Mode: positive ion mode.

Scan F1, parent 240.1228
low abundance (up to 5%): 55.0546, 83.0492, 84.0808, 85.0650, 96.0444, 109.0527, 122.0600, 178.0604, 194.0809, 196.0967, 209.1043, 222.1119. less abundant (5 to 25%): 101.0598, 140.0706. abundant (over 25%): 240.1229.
Ion formula C12H18NO4+; adduct and structure open. Eluted at 2.8 min.
Peak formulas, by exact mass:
- 240.1229 precursor
- 222.1119 C12H16NO3+ (H2O lost)
- 196.0967 C10H14NO3+ (C2H4O lost)
- 194.0809 C10H12NO3+ (C2H6O lost)
- 140.0706 C7H10NO2+
- 122.0600 C7H8NO+
- 101.0598 C5H9O2+
- 96.0444 C5H6NO+
- 84.0808 C5H10N+
- 83.0492 C5H7O+
- 55.0546 C4H7+
Ranked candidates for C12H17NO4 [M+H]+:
- CCc1c(O)c(=O)ccn1CCCCC(=O)O (in silico), p=17%
- something else, p=83%

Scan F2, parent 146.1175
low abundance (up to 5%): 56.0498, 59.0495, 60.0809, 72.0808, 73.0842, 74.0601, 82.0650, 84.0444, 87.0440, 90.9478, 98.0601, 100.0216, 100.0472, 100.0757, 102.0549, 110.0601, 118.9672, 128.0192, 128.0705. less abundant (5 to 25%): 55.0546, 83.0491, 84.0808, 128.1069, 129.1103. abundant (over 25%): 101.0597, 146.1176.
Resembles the [M+H]+ spectrum of 3-Amino-2,2-dimethylpropanoic acid (CC(C)(CN)C(=O)O, m/z 118.0863); the precursor differs by +C2H4. Likely C7H15NO2, observed as [M+H]+. The scaffold is a hypothesis. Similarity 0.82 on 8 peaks. Eluted at 2.8 min.
Peak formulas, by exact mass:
- 146.1176 precursor
- 128.1069 C7H14NO+ (H2O lost)
- 101.0597 C5H9O2+ (C2H7N lost)
- 100.0757 C5H10NO+ (C2H6O lost)
- 84.0808 C5H10N+ (C2H6O2 lost)
- 83.0491 C5H7O+ (C2H9NO lost)
- 82.0650 C5H8N+ (C2H8O2 lost)
- 72.0808 C4H10N+ (C3H6O2 lost)
- 59.0495 C3H7O+ (C4H9NO lost)
- 56.0498 C3H6N+ (C4H10O2 lost)
- 55.0546 C4H7+ (C3H9NO2 lost)

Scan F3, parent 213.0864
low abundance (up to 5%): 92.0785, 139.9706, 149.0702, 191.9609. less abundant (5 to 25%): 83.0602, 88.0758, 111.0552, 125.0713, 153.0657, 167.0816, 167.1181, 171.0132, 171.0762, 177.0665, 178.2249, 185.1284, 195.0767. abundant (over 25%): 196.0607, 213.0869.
Tentative composition C9H13N2O4+. Eluted at 2.8 min.
Peak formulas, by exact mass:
- 213.0869 precursor
- 196.0607 C9H10NO4+ (NH3 lost)
- 195.0767 C9H11N2O3+ (H2O lost)
- 177.0665 C9H9N2O2+ (2 H2O lost)
- 171.0762 C7H11N2O3+ (C2H2O lost)
- 167.0816 C8H11N2O2+ (CH2O2 lost)
- 153.0657 C7H9N2O2+ (C2H4O2 lost)
- 149.0702 C8H9N2O+ (CH2O2 + H2O lost)
- 125.0713 C6H9N2O+ (C3H4O3 lost)
- 111.0552 C5H7N2O+
- 88.0758 C4H10NO+
- 83.0602 C4H7N2+

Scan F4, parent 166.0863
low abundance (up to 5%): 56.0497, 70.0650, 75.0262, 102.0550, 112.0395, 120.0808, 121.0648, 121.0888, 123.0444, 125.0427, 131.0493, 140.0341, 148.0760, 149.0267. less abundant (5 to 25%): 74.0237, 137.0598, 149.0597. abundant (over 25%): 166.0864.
Likely formula C9H11NO2 ([M+H]+, ion C9H12NO2+). Eluted at 2.7 min.
Peak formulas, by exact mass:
- 166.0864 precursor
- 149.0597 C9H9O2+ (NH3 lost)
- 148.0760 C9H10NO+ (H2O lost)
- 137.0598 C8H9O2+ (CH3N lost)
- 131.0493 C9H7O+ (H2O + NH3 lost)
- 123.0444 C7H7O2+ (C2H5N lost)
- 121.0888 C8H11N+•
- 121.0648 C8H9O+ (CH3NO lost)
- 120.0808 C8H10N+ (CH2O2 lost)
- 112.0395 C5H6NO2+ (C4H6 lost)
- 102.0550 C4H8NO2+ (C5H4 lost)
- 74.0237 C2H4NO2+ (C7H8 lost)
- 70.0650 C4H8N+ (C5H4O2 lost)
- 56.0497 C3H6N+
Ranked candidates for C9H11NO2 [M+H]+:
- Norsalsolinol, Oc1cc2c(cc1O)CNCC2, p=44%
- 1,2,3,4-tetrahydroisoquinoline-5,8-diol, Oc1ccc(O)c2c1CCNC2, p=4%
- 1,2,3,4-tetrahydroisoquinoline-7,8-diol, Oc1ccc2c(c1O)CNCC2, p=3%
- something else, p=49%

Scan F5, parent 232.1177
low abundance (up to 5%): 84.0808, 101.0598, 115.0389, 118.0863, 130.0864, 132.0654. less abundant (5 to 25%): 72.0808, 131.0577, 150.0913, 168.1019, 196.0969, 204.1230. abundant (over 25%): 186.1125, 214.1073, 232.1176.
Ion formula C10H18NO5+; adduct and structure open. Class: Carboxylic acids and derivatives. Eluted at 2.7 min.
Peak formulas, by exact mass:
- 232.1176 precursor
- 214.1073 C10H16NO4+ (H2O lost)
- 204.1230 C9H18NO4+ (CO lost)
- 196.0969 C10H14NO3+ (2 H2O lost)
- 186.1125 C9H16NO3+ (CH2O2 lost)
- 168.1019 C9H14NO2+ (CH2O2 + H2O lost)
- 150.0913 C9H12NO+ (CH6O4 lost)
- 72.0808 C4H10N+

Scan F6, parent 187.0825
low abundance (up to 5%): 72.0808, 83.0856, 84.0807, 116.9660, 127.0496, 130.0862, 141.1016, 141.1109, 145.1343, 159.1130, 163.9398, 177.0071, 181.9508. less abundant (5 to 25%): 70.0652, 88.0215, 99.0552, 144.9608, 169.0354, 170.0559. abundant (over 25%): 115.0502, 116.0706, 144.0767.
Ion formula C6H11N4O3+; adduct and structure open. Eluted at 2.8 min.
Peak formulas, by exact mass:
- 170.0559 C6H8N3O3+ (NH3 lost)
- 144.0767 C5H10N3O2+ (HNCO lost)
- 116.0706 C5H10NO2+ (CHN3O lost)
- 115.0502 C4H7N2O2+ (C2H4N2O lost)
- 99.0552 C4H7N2O+ (C2H4N2O2 lost)
- 84.0807 C5H10N+
- 70.0652 C4H8N+

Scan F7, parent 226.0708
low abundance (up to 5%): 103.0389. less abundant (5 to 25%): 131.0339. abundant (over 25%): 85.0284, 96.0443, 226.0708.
Ion formula C10H12NO5+; adduct and structure open. Eluted at 2.8 min.
Peak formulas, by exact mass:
- 226.0708 precursor
- 131.0339 C5H7O4+ (C5H5NO lost)
- 96.0443 C5H6NO+
- 85.0284 C4H5O2+
Ranked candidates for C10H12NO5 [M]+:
- O=C(O)CCC(C(=O)O)[n+]1cccc(O)c1 (in silico), p=18%
- something else, p=82%

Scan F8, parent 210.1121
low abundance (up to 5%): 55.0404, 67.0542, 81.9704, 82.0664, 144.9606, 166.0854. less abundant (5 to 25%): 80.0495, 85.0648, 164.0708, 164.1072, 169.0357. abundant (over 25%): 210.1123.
Likely formula C11H16NO3 ([M]+, ion C11H16NO3+). Eluted at 2.8 min.
Peak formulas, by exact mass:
- 210.1123 precursor
- 166.0854 C9H12NO2+ (C2H4O lost)
- 164.1072 C10H14NO+ (CH2O2 lost)
- 164.0708 C9H10NO2+ (C2H6O lost)
- 85.0648 C5H9O+
- 80.0495 C5H6N+
- 67.0542 C5H7+
Ranked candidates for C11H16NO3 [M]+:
- O=C(O)C(O)CCCC[n+]1ccccc1 (in silico), p=15%
- something else, p=85%

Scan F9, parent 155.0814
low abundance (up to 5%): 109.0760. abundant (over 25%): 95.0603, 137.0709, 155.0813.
Likely formula C7H10N2O2 ([M+H]+, ion C7H11N2O2+). Eluted at 2.7 min.
Peak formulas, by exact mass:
- 155.0813 precursor
- 137.0709 C7H9N2O+ (H2O lost)
- 109.0760 C6H9N2+ (CH2O2 lost)
- 95.0603 C5H7N2+ (C2H4O2 lost)

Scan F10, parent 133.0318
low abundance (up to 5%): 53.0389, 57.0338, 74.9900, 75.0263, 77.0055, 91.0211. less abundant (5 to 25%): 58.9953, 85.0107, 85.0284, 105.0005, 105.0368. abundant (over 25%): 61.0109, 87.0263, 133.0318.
Ion formula C5H9O2S+; adduct and structure open. Class: Lactones. Eluted at 2.7 min.
Peak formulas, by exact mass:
- 133.0318 precursor
- 105.0368 C4H9OS+ (CO lost)
- 105.0005 C3H5O2S+ (C2H4 lost)
- 87.0263 C4H7S+ (CH2O2 lost)
- 85.0284 C4H5O2+ (CH4S lost)
- 85.0107 C4H5S+ (CH4O2 lost)
- 75.0263 C3H7S+ (C2H2O2 lost)
- 74.9900 C2H3OS+ (C3H6O lost)
- 61.0109 C2H5S+ (C3H4O2 lost)
- 58.9953 C2H3S+ (C3H6O2 lost)
- 57.0338 C3H5O+ (C2H4OS lost)

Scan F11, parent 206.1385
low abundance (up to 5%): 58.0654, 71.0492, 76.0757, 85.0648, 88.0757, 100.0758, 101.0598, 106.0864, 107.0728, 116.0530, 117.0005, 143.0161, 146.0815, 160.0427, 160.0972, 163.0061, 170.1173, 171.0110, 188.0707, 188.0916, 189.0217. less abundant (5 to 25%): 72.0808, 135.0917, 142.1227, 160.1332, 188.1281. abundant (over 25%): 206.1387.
Likely formula C9H19NO4 ([M+H]+, ion C9H20NO4+). Eluted at 2.7 min.
Peak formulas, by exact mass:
- 206.1387 precursor
- 188.1281 C9H18NO3+ (H2O lost)
- 170.1173 C9H16NO2+ (2 H2O lost)
- 160.1332 C8H18NO2+ (CH2O2 lost)
- 160.0972 C7H14NO3+ (C2H6O lost)
- 142.1227 C8H16NO+ (CH2O2 + H2O lost)
- 101.0598 C5H9O2+
- 85.0648 C5H9O+
- 76.0757 C3H10NO+
- 72.0808 C4H10N+
- 71.0492 C4H7O+
- 58.0654 C3H8N+

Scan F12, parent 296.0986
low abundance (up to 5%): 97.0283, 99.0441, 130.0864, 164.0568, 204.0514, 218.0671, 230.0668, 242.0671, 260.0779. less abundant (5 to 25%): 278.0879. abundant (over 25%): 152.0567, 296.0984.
Likely formula C11H13N5O5 ([M+H]+, ion C11H14N5O5+). Eluted at 2.7 min.
Peak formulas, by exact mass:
- 296.0984 precursor
- 278.0879 C11H12N5O4+ (H2O lost)
- 260.0779 C11H10N5O3+ (2 H2O lost)
- 218.0671 C9H8N5O2+ (C2H6O3 lost)
- 204.0514 C8H6N5O2+ (C3H8O3 lost)
- 152.0567 C5H6N5O+

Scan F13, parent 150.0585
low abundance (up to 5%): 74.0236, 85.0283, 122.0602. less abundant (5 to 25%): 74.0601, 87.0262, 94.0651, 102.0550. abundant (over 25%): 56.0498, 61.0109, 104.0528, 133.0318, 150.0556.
Putatively Methionine (C5H11NO2S, [M+H]+): CSCCC(N)C(=O)O. Class: Organic acids and derivatives / Carboxylic acids and derivatives. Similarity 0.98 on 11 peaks. Eluted at 2.7 min.
Peak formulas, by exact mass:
- 133.0318 C5H9O2S+ (NH3 lost)
- 104.0528 C4H10NS+ (CH2O2 lost)
- 102.0550 C4H8NO2+ (CH4S lost)
- 87.0262 C4H7S+ (CH5NO2 lost)
- 85.0283 C4H5O2+ (CH7NS lost)
- 74.0601 C3H8NO+ (C2H4OS lost)
- 74.0236 C2H4NO2+ (C3H8S lost)
- 61.0109 C2H5S+ (C3H7NO2 lost)
- 56.0498 C3H6N+ (C2H6O2S lost)

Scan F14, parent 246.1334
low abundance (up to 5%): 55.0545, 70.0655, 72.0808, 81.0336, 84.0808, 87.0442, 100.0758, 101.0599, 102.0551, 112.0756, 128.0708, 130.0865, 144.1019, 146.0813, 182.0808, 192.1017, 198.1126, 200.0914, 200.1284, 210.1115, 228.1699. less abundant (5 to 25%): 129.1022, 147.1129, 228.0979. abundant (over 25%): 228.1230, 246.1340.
Ion formula C11H20NO5+; adduct and structure open. Eluted at 2.7 min.
Peak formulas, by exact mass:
- 246.1340 precursor
- 228.1230 C11H18NO4+ (H2O lost)
- 210.1115 C11H16NO3+ (2 H2O lost)
- 200.1284 C10H18NO3+ (CH2O2 lost)
- 144.1019 C7H14NO2+
- 130.0865 C6H12NO2+
- 112.0756 C6H10NO+
- 102.0551 C4H8NO2+
- 101.0599 C5H9O2+
- 84.0808 C5H10N+
- 81.0336 C5H5O+
- 72.0808 C4H10N+

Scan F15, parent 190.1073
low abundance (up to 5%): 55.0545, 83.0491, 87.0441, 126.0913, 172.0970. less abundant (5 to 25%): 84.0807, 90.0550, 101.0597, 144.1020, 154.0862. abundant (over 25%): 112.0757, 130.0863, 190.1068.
Ion formula C8H16NO4+; adduct and structure open. Class: Carboxylic acids and derivatives. Eluted at 2.7 min.
Peak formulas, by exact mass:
- 190.1068 precursor
- 172.0970 C8H14NO3+ (H2O lost)
- 154.0862 C8H12NO2+ (2 H2O lost)
- 144.1020 C7H14NO2+ (CH2O2 lost)
- 130.0863 C6H12NO2+ (C2H4O2 lost)
- 126.0913 C7H12NO+ (CH2O2 + H2O lost)
- 112.0757 C6H10NO+ (C2H6O3 lost)
- 101.0597 C5H9O2+ (C3H7NO2 lost)
- 90.0550 C3H8NO2+
- 84.0807 C5H10N+
- 55.0545 C4H7+

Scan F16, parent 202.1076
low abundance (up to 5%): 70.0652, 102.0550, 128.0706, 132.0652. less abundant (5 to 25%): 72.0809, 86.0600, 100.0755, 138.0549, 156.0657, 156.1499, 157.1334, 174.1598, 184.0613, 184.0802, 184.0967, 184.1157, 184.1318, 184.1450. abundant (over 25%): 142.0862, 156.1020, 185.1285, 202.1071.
Ion formula C9H16NO4+; adduct and structure open. Eluted at 2.7 min.
Peak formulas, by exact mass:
- 202.1071 precursor
- 184.0967 C9H14NO3+ (H2O lost)
- 156.1020 C8H14NO2+ (CH2O2 lost)
- 156.0657 C7H10NO3+ (C2H6O lost)
- 142.0862 C7H12NO2+ (C2H4O2 lost)
- 138.0549 C7H8NO2+ (C2H8O2 lost)
- 100.0755 C5H10NO+
- 86.0600 C4H8NO+
- 72.0809 C4H10N+
- 70.0652 C4H8N+

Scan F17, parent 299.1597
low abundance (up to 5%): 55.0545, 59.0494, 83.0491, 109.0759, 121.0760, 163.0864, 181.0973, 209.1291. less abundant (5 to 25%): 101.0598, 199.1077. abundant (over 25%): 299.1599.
C14H23N2O5+ fits the precursor and fragments; [M+H]+ of C14H22N2O5. Structure not assigned. Eluted at 2.8 min.
Peak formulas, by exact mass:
- 299.1599 precursor
- 209.1291 C11H17N2O2+ (C3H6O3 lost)
- 199.1077 C9H15N2O3+
- 181.0973 C9H13N2O2+
- 163.0864 C9H11N2O+
- 121.0760 C7H9N2+
- 109.0759 C6H9N2+
- 101.0598 C5H9O2+
- 83.0491 C5H7O+
- 59.0494 C3H7O+
- 55.0545 C4H7+

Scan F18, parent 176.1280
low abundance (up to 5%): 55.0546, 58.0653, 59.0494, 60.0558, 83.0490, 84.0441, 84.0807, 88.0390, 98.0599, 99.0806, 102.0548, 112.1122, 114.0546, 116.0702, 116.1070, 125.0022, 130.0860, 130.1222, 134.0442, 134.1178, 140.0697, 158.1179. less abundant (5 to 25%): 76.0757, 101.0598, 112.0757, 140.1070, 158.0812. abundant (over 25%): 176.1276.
Likely formula C8H17NO3 ([M+H]+, ion C8H18NO3+). Eluted at 2.7 min.
Peak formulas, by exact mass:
- 176.1276 precursor
- 158.1179 C8H16NO2+ (H2O lost)
- 140.1070 C8H14NO+ (2 H2O lost)
- 134.1178 C6H16NO2+ (C2H2O lost)
- 130.1222 C7H16NO+ (CH2O2 lost)
- 130.0860 C6H12NO2+ (C2H6O lost)
- 116.1070 C6H14NO+ (C2H4O2 lost)
- 116.0702 C5H10NO2+ (C3H8O lost)
- 114.0546 C5H8NO2+ (C3H10O lost)
- 112.1122 C7H14N+ (CH2O2 + H2O lost)
- 112.0757 C6H10NO+ (C2H8O2 lost)
- 102.0548 C4H8NO2+ (C4H10O lost)
- 101.0598 C5H9O2+ (C3H9NO lost)
- 99.0806 C6H11O+ (C2H7NO2 lost)
- 98.0599 C5H8NO+ (C3H10O2 lost)
- 88.0390 C3H6NO2+ (C5H12O lost)
- 84.0807 C5H10N+ (C3H8O3 lost)
- 84.0441 C4H6NO+ (C4H12O2 lost)
- 83.0490 C5H7O+ (C3H11NO2 lost)
- 76.0757 C3H10NO+
- 59.0494 C3H7O+
- 58.0653 C3H8N+
- 55.0546 C4H7+
Ranked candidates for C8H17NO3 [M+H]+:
- 5-(3-hydroxypropylamino)pentanoic acid, O=C(O)CCCCNCCCO, p=26%
- something else, p=74%

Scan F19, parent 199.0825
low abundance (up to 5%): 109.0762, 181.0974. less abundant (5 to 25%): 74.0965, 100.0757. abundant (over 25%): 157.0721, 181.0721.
Likely formula C7H10N4O3 ([M+H]+, ion C7H11N4O3+). Class: Organonitrogen compounds. Eluted at 2.7 min.
Peak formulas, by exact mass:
- 181.0721 C7H9N4O2+ (H2O lost)
- 157.0721 C5H9N4O2+ (C2H2O lost)
- 100.0757 C5H10NO+ (C2HN3O2 lost)
Ranked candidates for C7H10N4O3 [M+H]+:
- 5-Acetylamino-6-amino-3-methyluracil, CC(=O)Nc1c(N)[nH]c(=O)n(C)c1=O, p=30%
- 6-amino-5[N-methylformylamino]-1-methyluracil, CC(=O)Nc1c(O)nc(=O)n(C)c1N, p=5%
- 2-hydroxy-1,7-dimethyl-3,9-dihydro-2H-purine-6,8-dione, CN1C(=O)c2c([nH]c(=O)n2C)NC1O, p=4%
- something else, p=61%

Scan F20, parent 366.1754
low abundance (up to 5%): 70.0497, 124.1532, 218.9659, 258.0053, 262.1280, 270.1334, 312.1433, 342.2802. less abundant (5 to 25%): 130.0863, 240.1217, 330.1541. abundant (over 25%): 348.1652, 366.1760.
Formula C15H27NO9 ([M+H]+), rings plus double bonds: 3. No structure assigned. Eluted at 2.7 min.
Peak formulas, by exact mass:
- 366.1760 precursor
- 348.1652 C15H26NO8+ (H2O lost)
- 330.1541 C15H24NO7+ (2 H2O lost)
- 312.1433 C15H22NO6+ (3 H2O lost)
- 262.1280 C11H20NO6+
- 130.0863 C6H12NO2+

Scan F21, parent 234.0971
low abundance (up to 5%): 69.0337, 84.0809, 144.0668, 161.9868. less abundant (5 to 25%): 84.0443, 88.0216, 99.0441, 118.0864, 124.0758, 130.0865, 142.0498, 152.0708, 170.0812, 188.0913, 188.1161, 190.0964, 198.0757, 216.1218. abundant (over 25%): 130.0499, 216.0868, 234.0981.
Likely formula C9H15NO6 ([M+H]+, ion C9H16NO6+). Eluted at 2.8 min.
Peak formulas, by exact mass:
- 234.0981 precursor
- 216.0868 C9H14NO5+ (H2O lost)
- 198.0757 C9H12NO4+ (2 H2O lost)
- 188.0913 C8H14NO4+ (CH2O2 lost)
- 170.0812 C8H12NO3+ (CH2O2 + H2O lost)
- 152.0708 C8H10NO2+ (CH6O4 lost)
- 142.0498 C6H8NO3+ (C3H8O3 lost)
- 130.0865 C6H12NO2+
- 130.0499 C5H8NO3+
- 124.0758 C7H10NO+
- 118.0864 C5H12NO2+
- 99.0441 C5H7O2+
- 84.0809 C5H10N+
- 84.0443 C4H6NO+
- 69.0337 C4H5O+

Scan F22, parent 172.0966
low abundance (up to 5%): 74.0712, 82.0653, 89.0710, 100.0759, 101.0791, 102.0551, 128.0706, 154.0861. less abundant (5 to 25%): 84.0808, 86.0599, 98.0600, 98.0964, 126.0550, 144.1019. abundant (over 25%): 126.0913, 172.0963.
Ion formula C8H14NO3+; adduct and structure open. Eluted at 2.8 min.
Peak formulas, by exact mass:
- 172.0963 precursor
- 144.1019 C7H14NO2+ (CO lost)
- 126.0913 C7H12NO+ (CH2O2 lost)
- 126.0550 C6H8NO2+ (C2H6O lost)
- 98.0964 C6H12N+ (C2H2O3 lost)
- 98.0600 C5H8NO+ (C3H6O2 lost)
- 86.0599 C4H8NO+ (C4H6O2 lost)
- 84.0808 C5H10N+ (C3H4O3 lost)

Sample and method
Species: Homo sapiens
Preparation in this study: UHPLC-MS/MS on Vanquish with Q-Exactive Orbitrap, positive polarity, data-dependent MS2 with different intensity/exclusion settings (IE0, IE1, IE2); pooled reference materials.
Run details: method: LC-MS/MS positive, data-dependent MS2 setting IE0; material: stool; extract: wet; treatment: vegan diet
Project: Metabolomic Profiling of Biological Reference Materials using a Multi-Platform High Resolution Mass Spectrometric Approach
